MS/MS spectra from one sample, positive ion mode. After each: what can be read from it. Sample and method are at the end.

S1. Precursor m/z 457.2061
(457.208 14) <C22H33O10+ (precursor)>
(210.157 8)
(209.154 100) <C13H21O2+>
(193.159 4) <C13H21O+>
(191.143 14) <C13H19O+>
(165.127 15) <C11H17O+>
(151.112 27) <C10H15O+>
(149.096 5) <C10H13O+>
(137.096 13) <C9H13O+>
(133.101 12) <C10H13+>
(127.039 6) <C6H7O3+>
(121.101 5) <C9H13+>
(109.029 4) <C6H5O2+>
(107.086 6) <C8H11+>
(97.029 6) <C5H5O2+>
(85.029 8) <C4H5O2+>
(81.034 5) <C5H5O+>
(69.034 7) <C4H5O+>
Annotation: Composition C22H33O10+; not identified further. (p = 0.99). tR 5.8 min.

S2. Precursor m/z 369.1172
(369.117 17) <C17H21O9+ (precursor)>
(351.107 12) <C17H19O8+>
(208.069 4)
(207.065 100) <C11H11O4+>
(175.039 25) <C10H7O3+>
(147.044 15) <C9H7O2+>
(127.039 6) <C6H7O3+>
(119.049 20) <C8H7O+>
(97.029 3)
(91.055 15) <C7H7+>
(69.034 12) <C4H5O+>
Annotation: Composition C17H21O9+; not identified further. (p = 1.00). tR 5.8 min.
Candidates for C17H22O10 [M+H-H2O]+, with the chance of each: 6% COc1cc(C=CC(=O)OC2C(O)C(O)OC(CO)C2O)cc(OC)c1O; 5% Sinapoylhexoside, COc1cc(C=CC(=O)OC2OC(CO)C(O)C(O)C2O)cc(OC)c1O; 4% COc1cc(C=CC(=O)OCC2OC(O)C(O)C(O)C2O)cc(OC)c1O; 85% something else

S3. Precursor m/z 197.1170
(197.117 100) <C11H17O3+ (precursor)>
(180.110 6)
(179.106 65) <C11H15O2+>
(161.096 17) <C11H13O+>
(135.117 38) <C10H15+>
(133.975 5)
(133.101 28) <C10H13+>
(131.974 6)
(119.086 4) <C9H11+>
(115.964 11)
(113.964 7)
(107.086 29) <C8H11+>
(105.070 13) <C8H9+>
(95.049 3) <C6H7O+>
(93.070 10) <C7H9+>
(91.055 7) <C7H7+>
(74.938 3)
(72.938 4)
Annotation: [M+H]+ of Loliolide (C11H16O3); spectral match. C1=C2C(C)(C)CC(O)CC2(C)OC1=O. tR 5.8 min.

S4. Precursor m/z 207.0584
(207.059 16) <C10H11N2OS+ (precursor)>
(190.056 9)
(189.048 3)
(175.040 3)
(174.037 31)
(173.029 12) <C10H7NS+•>
(162.037 7) <C9H8NS+>
(156.068 6)
(149.029 3)
(131.068 5)
(130.065 100) <C9H8N+>
(117.058 7)
(71.991 10) <C2H2NS+>
Annotation: Composition C10H11N2OS+; not identified further. Class: Indoles and derivatives. (p = 1.00). tR 5.5 min.

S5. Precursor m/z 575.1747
(575.175 15) <C28H31O13+ (precursor)>
(351.106 3)
(208.068 5)
(207.065 100) <C11H11O4+>
(175.039 30) <C10H7O3+>
(147.044 18) <C9H7O2+>
(119.049 25) <C8H7O+>
(97.029 2)
(91.055 18) <C7H7+>
Annotation: Ion C28H31O13+, likely [M+H]+ of C28H30O13; structure open. (p = 0.93). tR 5.7 min.
Candidates for C28H32O14 [M+H-H2O]+, with the chance of each: 15% Disinapoyl Hexoside, COc1cc(C=CC(=O)OC2OC(CO)C(O)C(O)C2OC(=O)C=Cc2cc(OC)c(O)c(OC)c2)cc(OC)c1O; 12% COc1cc(C=CC(=O)OC2OC(CO)C(O)C(OC(=O)C=Cc3cc(OC)c(O)c(OC)c3)C2O)cc(OC)c1O; 73% something else

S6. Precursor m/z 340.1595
(340.159 8) <C13H26NO9+ (precursor)>
(305.123 10) <C13H21O8+>
(249.060 24)
(231.050 39)
(159.028 8) <C6H7O5+>
(145.049 37) <C6H9O4+>
(127.039 64) <C6H7O3+>
(109.029 18) <C6H5O2+>
(105.019 100) <C3H5O4+>
(99.044 9) <C5H7O2+>
(97.029 24) <C5H5O2+>
(87.008 31) <C3H3O3+>
(85.029 77) <C4H5O2+>
(81.034 16) <C5H5O+>
(73.029 6) <C3H5O2+>
(69.034 21) <C4H5O+>
(55.019 4) <C3H3O+>
(53.039 4) <C4H5+>
Annotation: Ion C13H26NO9+, likely [M+NH4]+ of C13H22O9; structure open. (p = 0.99). tR 5.2 min.
Candidates for C13H22O9 [M+NH4]+, with the chance of each: 11% CCCCOC1OC(COC(=O)CC(=O)O)C(O)C(O)C1O (in silico); 3% CC(C)COC1OC(COC(=O)CC(=O)O)C(O)C(O)C1O (in silico); 86% something else

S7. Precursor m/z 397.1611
(397.161 47) <C19H21N6O4+ (precursor)>
(332.958 2)
(269.107 2)
(268.104 36) <C10H14N5O4+>
(265.119 2)
(203.081 9) <C11H11N2O2+>
(175.087 2)
(148.062 8)
(136.062 100) <C5H6N5+>
(130.065 16) <C9H8N+>
(101.060 6) <C5H9O2+>
(59.050 2)
Annotation: Ion C19H21N6O4+, likely [M+H]+ of C19H20N6O4; structure open. (p = 0.98). tR 5.5 min.
Candidates for C19H20N6O4 [M+H]+, with the chance of each: 22% OCC1OC(n2cnc3c(NCc4c[nH]c5ccccc45)ncnc32)C(O)C1O (in silico); 78% something else

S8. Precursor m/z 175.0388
(175.039 44) <C10H7O3+ (precursor)>
(157.040 6)
(150.031 2)
(148.047 2)
(147.044 61) <C9H7O2+>
(145.029 3)
(130.032 3)
(129.034 3)
(120.053 3)
(119.049 96) <C8H7O+>
(98.985 2)
(92.058 6)
(91.055 100) <C7H7+>
(89.039 9) <C7H5+>
(88.022 6)
(87.045 4)
(65.039 10)
Annotation: Composition C10H7O3+; not identified further. May be an in-source fragment. (p = 1.00). tR 5.7 min.

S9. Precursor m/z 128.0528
(128.053 100) <C6H10NS+ (precursor)>
(94.065 2)
(83.086 3)
(82.066 2)
(71.991 15) <C2H2NS+>
(70.074 4)
(69.071 84) <C5H9+>
(67.055 2)
(61.011 3)
(55.055 2)
Annotation: Composition C6H10NS+; not identified further. May be an in-source fragment. (p = 1.00). tR 6.0 min.

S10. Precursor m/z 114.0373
(114.037 100) <C5H8NS+ (precursor)>
(71.991 87) <C2H2NS+>
(55.055 28) <C4H7+>
Annotation: Composition C5H8NS+; not identified further. May be an in-source fragment. (p = 1.00). tR 5.6 min.

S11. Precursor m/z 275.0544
(275.055 100) <C14H11O6+ (precursor)>
(260.032 8) <C13H8O6+•>
(243.025 1)
(242.021 15)
(220.036 1)
(215.030 1)
(214.026 15)
(186.031 3) <C11H6O3+•>
(173.023 6)
(163.039 4) <C9H7O3+>
(160.051 1)
(158.036 5) <C10H6O2+•>
(145.028 2) <C9H5O2+>
(142.041 1)
(130.042 1)
(121.028 1) <C7H5O2+>
(102.047 1)
(60.045 1)
Annotation: Composition C14H11O6+; not identified further. Class: Benzopyrans. (p = 1.00). tR 5.3 min.

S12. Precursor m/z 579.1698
(579.167 3) <C27H31O14+ (precursor)>
(434.114 6)
(433.112 74) <C21H21O10+>
(288.058 7)
(287.055 100) <C15H11O6+>
(153.018 3) <C7H5O4+>
(129.055 5) <C6H9O3+>
(85.029 24) <C4H5O2+>
(71.050 22) <C4H7O+>
(57.034 3)
Annotation: [M+H]+, C27H30O14, CC1OC(Oc2cc(O)c3c(=O)c(OC4OC(C)C(O)C(O)C4O)c(-c4ccc(O)cc4)oc3c2)C(O)C(O)C1O, Kaempferitrin [level 2] Stereochemistry is not determined. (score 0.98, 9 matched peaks). tR 5.3 min.

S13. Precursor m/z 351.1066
(351.108 30) <C17H19O8+ (precursor)>
(252.928 3)
(243.110 3)
(219.065 15) <C12H11O4+>
(218.102 3)
(207.065 100) <C11H11O4+>
(175.039 37) <C10H7O3+>
(147.044 15) <C9H7O2+>
(144.044 12)
(130.065 3)
(127.039 12) <C6H7O3+>
(119.049 18) <C8H7O+>
(105.070 2)
(101.060 45) <C5H9O2+>
(91.055 19) <C7H7+>
(69.034 16) <C4H5O+>
(68.884 3)
(59.050 3)
Annotation: Composition C17H19O8+; not identified further. (p = 1.00). tR 5.9 min.

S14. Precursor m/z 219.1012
(219.101 100) <C13H15O3+ (precursor)>
(201.091 22) <C13H13O2+>
(201.054 10)
(189.091 59) <C12H13O2+>
(186.067 6) <C12H10O2+•>
(175.074 5)
(174.068 26) <C11H10O2+•>
(159.117 7)
(159.080 17) <C11H11O+>
(158.073 9) <C11H10O+•>
(157.064 9) <C11H9O+>
(141.070 12) <C11H9+>
(131.086 14) <C10H11+>
(129.070 15) <C10H9+>
(115.054 5) <C9H7+>
(91.054 6) <C7H7+>
(88.076 7)
(70.066 6)
Annotation: Precursor ion composition C13H15O3+; no structure assigned. tR 5.4 min.

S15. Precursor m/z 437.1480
(437.148 11) <C19H25N4O6S+ (precursor)>
(309.094 6)
(308.091 100)
(275.055 4)
(233.059 13) <C8H13N2O4S+ (piece *CCC(=O)NC(CS)C(=O)NCC(=O)O)>
(179.048 38) <C5H11N2O3S+ (piece *NC(CS)C(=O)NCC(=O)O)>
(162.022 20) <C5H8NO3S+ (piece *C(CS)C(=O)NCC(=O)O)>
(144.011 3) <C5H6NO2S+>
(142.032 4) <C6H8NOS+>
(130.065 54) <C9H8N+ indolylmethyl (quinolinium)>
(116.017 9) <C4H6NOS+>
(84.045 12) <C4H6NO+>
(76.022 33) <C2H6NS+>
(58.996 5)
Annotation: C19H24N4O6S, [M+H]+, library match (level 2). SMILES O=C(O)CNC(=O)C(CS)NC(=O)CCC(NCc1c[nH]c2ccccc12)C(=O)O. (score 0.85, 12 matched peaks). tR 5.3 min.

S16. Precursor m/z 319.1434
(319.144 100) <C20H19N2O2+ (precursor)>
(317.128 6)
(304.119 5)
(303.111 7)
(302.104 1)
(289.097 1) <C18H13N2O2+>
(288.125 3) <C19H16N2O+•>
(288.089 3)
(287.117 3)
(273.101 3)
(272.094 3) <C18H12N2O+•>
(174.091 6) <C11H12NO+>
(172.076 9) <C11H10NO+>
(161.080 1)
(160.076 24) <C10H10NO+>
(159.068 1)
(146.060 5) <C9H8NO+>
(132.044 1) <C8H6NO+>
Annotation: Composition C20H19N2O2+; not identified further. Class: Indoles and derivatives. (p = 0.99). tR 5.7 min.

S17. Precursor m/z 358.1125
(208.068 9)
(207.065 100) <C11H11O4+>
(175.039 23) <C10H7O3+>
(147.044 12) <C9H7O2+>
(119.049 17) <C8H7O+>
(91.055 12) <C7H7+>
Annotation: Composition C15H20NO9+; not identified further. (p = 1.00). tR 5.7 min.

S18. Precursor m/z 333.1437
(302.122 13)
(301.118 100) <C16H17N2O4+>
(292.021 5)
(283.108 11) <C16H15N2O3+>
(256.116 8)
(255.112 71) <C15H15N2O2+>
(241.097 5) <C14H13N2O2+>
(240.089 5)
(239.081 4)
(227.118 10) <C14H15N2O+>
(227.082 4)
(212.094 4)
(210.091 4) <C14H12NO+>
(199.123 4)
Annotation: Ion C17H21N2O5+, likely [M+H]+ of C17H20N2O5; structure open. (p = 0.98). tR 5.9 min.

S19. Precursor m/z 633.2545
(633.254 17) <C33H37N4O9+ (precursor)>
(615.243 9)
(589.265 29) <C32H37N4O7+>
(571.256 8) <C32H35N4O6+>
(304.136 7)
(303.133 85) <C16H19N2O4+>
(301.118 16)
(287.138 7)
(286.125 8)
(285.123 100) <C16H17N2O3+>
(255.112 10)
(243.112 42) <C14H15N2O2+>
(215.117 17) <C13H15N2O+>
(198.091 18) <C13H12NO+>
(148.075 13) <C9H10NO+>
(146.060 5) <C9H8NO+>
(140.071 10) <C7H10NO2+>
(122.060 10) <C7H8NO+>
Annotation: Ion C33H37N4O9+, likely [M+H]+ of C33H36N4O9; structure open. Class: Tetrapyrroles and derivatives. (p = 0.93). tR 5.8 min.

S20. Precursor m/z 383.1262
(383.124 15) <C17H23N2O6S+ (precursor)>
(222.077 7)
(221.074 100) <C11H13N2OS+>
(204.048 40) <C11H10NOS+>
(189.024 2)
(173.029 4)
(161.079 4)
(160.076 63) <C10H10NO+>
(85.029 7) <C4H5O2+>
Annotation: Ion C17H23N2O6S+, likely [M+H]+ of C17H22N2O6S; structure open. (p = 0.96). tR 5.7 min.

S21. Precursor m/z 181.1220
(181.122 61) <C11H17O2+ (precursor)>
(164.115 8)
(163.112 100) <C11H15O+>
(145.101 6) <C11H13+>
(139.989 8)
(135.117 4)
(132.048 4)
(125.060 65) <C7H9O2+>
(121.101 8) <C9H13+>
(116.972 15)
(107.086 6) <C8H11+>
(105.070 4)
(97.065 17) <C6H9O+>
(95.050 9) <C6H7O+>
(93.070 5) <C7H9+>
(83.050 30) <C5H7O+>
(79.055 5) <C6H7+>
(57.071 24) <C4H9+>
Annotation: Composition C11H17O2+; not identified further. (p = 1.00). tR 5.4 min.

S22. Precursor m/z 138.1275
(138.128 100) <C9H16N+ (precursor)>
(121.101 10) <C9H13+>
(109.089 3)
(97.065 2)
(96.081 9) <C6H10N+>
(95.086 7) <C7H11+>
(93.070 19) <C7H9+>
(82.066 6) <C5H8N+>
(81.070 9) <C6H9+>
(79.055 9) <C6H7+>
(72.082 3) <C4H10N+>
(69.070 2) <C5H9+>
(69.034 3)
(67.055 6) <C5H7+>
(58.066 3) <C3H8N+>
(56.966 6)
(56.050 2) <C3H6N+>
(55.055 5) <C4H7+>
Annotation: Composition C9H16N+; not identified further. May be an in-source fragment. (p = 0.98). tR 5.9 min.

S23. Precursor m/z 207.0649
(207.065 85) <C11H11O4+ (precursor)>
(192.042 19) <C10H8O4+•>
(179.071 3)
(176.042 5)
(175.039 100) <C10H7O3+>
(174.031 4)
(164.046 4)
(157.040 4)
(149.023 8) <C8H5O3+>
(147.044 52) <C9H7O2+>
(146.036 6)
(135.044 2)
(132.021 5)
(119.049 54) <C8H7O+>
(118.041 7)
(91.055 53) <C7H7+>
(89.039 3)
(65.039 4)
Annotation: Composition C11H11O4+; not identified further. (p = 1.00). tR 5.7 min.

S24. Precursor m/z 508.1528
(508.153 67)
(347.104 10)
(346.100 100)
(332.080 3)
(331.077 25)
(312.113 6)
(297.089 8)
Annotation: No annotation. tR 5.6 min.

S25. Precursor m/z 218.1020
(189.091 3)
(176.972 4)
(173.100 6)
(173.081 3)
(172.097 100) <C8H14NO3+>
(155.070 3)
(154.086 6) <C8H12NO2+>
(130.087 2)
(116.034 7) <C4H6NO3+>
(112.076 4) <C6H10NO+>
(111.044 3)
(104.034 34) <C3H6NO3+>
(86.097 13) <C5H12N+>
(69.070 23) <C5H9+>
Annotation: Ion C9H16NO5+, likely [M+H]+ of C9H15NO5; structure open. (p = 1.00). tR 5.2 min.
Candidates for C9H15NO5 [M+H]+, with the chance of each: 19% 2-[(2-carboxyacetyl)amino]-3-methylpentanoic acid, CCC(C)C(NC(=O)CC(=O)O)C(=O)O (in silico); 81% something else

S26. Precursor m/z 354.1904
(354.191 27) <C18H28NO6+ (precursor)>
(336.180 68) <C18H26NO5+>
(308.185 76) <C17H26NO4+>
(290.175 71) <C17H24NO3+>
(205.086 93) <C12H13O3+>
(187.075 12) <C12H11O2+>
(181.086 24) <C10H13O3+>
(177.091 12) <C11H13O2+>
(163.075 21) <C10H11O2+>
(159.081 14) <C11H11O+>
(135.080 29) <C9H11O+>
(131.085 15) <C10H11+>
(130.065 22) <C9H8N+>
(128.107 14) <C7H14NO+>
(117.070 30) <C9H9+>
(91.054 16) <C7H7+>
(86.097 100) <C5H12N+>
(69.071 15) <C5H9+>
Annotation: Ion C18H28NO6+, likely [M+H]+ of C18H27NO6; structure open. (p = 0.93). tR 6.0 min.
Candidates for C18H27NO6 [M+H]+, with the chance of each: 47% CCC(C)C(NC(=O)CC1CCC(=O)C1CC=CCC(=O)O)C(=O)O; 53% something else

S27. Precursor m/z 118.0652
(118.065 100) <C8H8N+ (precursor)>
(105.045 1)
(95.050 3)
(91.055 15) <C7H7+>
(76.933 1)
(74.097 1)
(72.081 6)
(72.045 2)
(59.074 1)
(58.066 1)
(55.055 1)
(53.039 1) <C4H5+>
Annotation: Composition C8H8N+; not identified further. (p = 1.00). tR 5.1 min.

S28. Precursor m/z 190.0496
(190.050 87) <C10H8NO3+ (precursor)>
(166.988 3)
(163.058 6)
(162.055 100) <C9H8NO2+>
(150.027 2)
(149.023 37) <C8H5O3+>
(121.029 4) <C7H5O2+>
(116.050 3)
(65.039 2)
(55.055 3)
Annotation: Composition C10H8NO3+; not identified further. (p = 1.00). tR 5.2 min.

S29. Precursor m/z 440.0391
(440.040 89) <C15H9F3N7O4S+ (precursor)>
(422.027 21) <C15H7F3N7O3S+>
(338.007 4)
(334.011 2)
(319.998 11)
(295.997 6)
(282.990 3)
(280.002 2)
(279.024 16)
(252.978 3)
(215.972 3)
(207.065 100)
(175.039 46)
(147.044 29)
(119.049 36) <C8H7O+>
(91.055 26)
(87.045 3)
(72.938 2)
Annotation: Precursor ion composition C15H9F3N7O4S+; no structure assigned. tR 5.0 min.

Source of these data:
Study design: Arabidopsis Col-0 plants were locally inoculated with avirulent or virulent Pseudomonas syringae, or MgCl2 as control, to induce systemic acquired resistance. Metabolomics of local infected leaves and uninfected distal leaves was compared.
Run type: pooled QC
Dataset: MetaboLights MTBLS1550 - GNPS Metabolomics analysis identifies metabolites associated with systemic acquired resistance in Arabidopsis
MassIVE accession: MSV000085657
